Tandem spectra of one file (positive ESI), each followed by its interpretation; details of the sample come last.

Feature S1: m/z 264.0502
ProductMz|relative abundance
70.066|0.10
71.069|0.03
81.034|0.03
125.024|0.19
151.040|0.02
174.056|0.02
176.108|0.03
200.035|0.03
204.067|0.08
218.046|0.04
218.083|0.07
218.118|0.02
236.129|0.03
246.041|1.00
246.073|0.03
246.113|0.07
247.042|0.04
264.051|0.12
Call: Likely formula C12H9NO6 ([M+H]+, ion C12H10NO6+). Retention 546 s.
Fragment ions: 264.051 = C12H10NO6+ (precursor); 246.041 = C12H8NO5+ (loss of H2O); 125.024 = C6H5O3+

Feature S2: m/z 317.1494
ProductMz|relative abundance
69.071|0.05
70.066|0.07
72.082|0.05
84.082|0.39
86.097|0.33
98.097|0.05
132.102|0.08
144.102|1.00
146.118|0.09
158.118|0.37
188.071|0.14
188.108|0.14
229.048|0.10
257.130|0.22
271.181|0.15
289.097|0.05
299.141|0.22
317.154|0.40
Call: Likely formula C17H20N2O4 ([M+H]+, ion C17H21N2O4+). Retention 546 s.
Fragment ions: 317.154 = C17H21N2O4+ (precursor); 299.141 = C17H19N2O3+ (loss of H2O); 257.130 = C15H17N2O2+ (loss of C2H4O2); 188.108 = C12H14NO+; 188.071 = C11H10NO2+; 158.118 = C8H16NO2+; 146.118 = C7H16NO2+; 144.102 = C7H14NO2+; 132.102 = C6H14NO2+; 98.097 = C6H12N+; 86.097 = C5H12N+; 84.082 = C5H10N+; 72.082 = C4H10N+; 70.066 = C4H8N+; 69.071 = C5H9+

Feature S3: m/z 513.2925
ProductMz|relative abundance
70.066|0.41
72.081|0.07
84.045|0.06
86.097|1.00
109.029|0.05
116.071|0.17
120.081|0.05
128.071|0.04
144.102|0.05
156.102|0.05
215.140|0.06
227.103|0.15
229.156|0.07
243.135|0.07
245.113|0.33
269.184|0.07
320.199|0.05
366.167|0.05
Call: Likely formula C24H40N4O8 ([M+H]+, ion C24H41N4O8+). Retention 547 s.
Fragment ions: 366.167 = C17H24N3O6+; 320.199 = C17H26N3O3+; 269.184 = C9H25N4O5+; 243.135 = C11H19N2O4+; 229.156 = C11H21N2O3+; 227.103 = C10H15N2O4+; 215.140 = C10H19N2O3+; 156.102 = C8H14NO2+; 144.102 = C7H14NO2+; 128.071 = C6H10NO2+; 120.081 = C8H10N+; 116.071 = C5H10NO2+; 109.029 = C6H5O2+; 86.097 = C5H12N+; 84.045 = C4H6NO+; 72.081 = C4H10N+; 70.066 = C4H8N+

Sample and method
Source given for the study: cereal vinegar sediment (food)
Instrument: Q Exactive HF-X
Method: positive mode, HSS T3, Q Exactive HF-X
Extract: 80% methanol
Material: cereal vinegar sediment
Dataset: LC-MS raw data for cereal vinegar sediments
Tags: cereal vinegar sediment, LC-MS
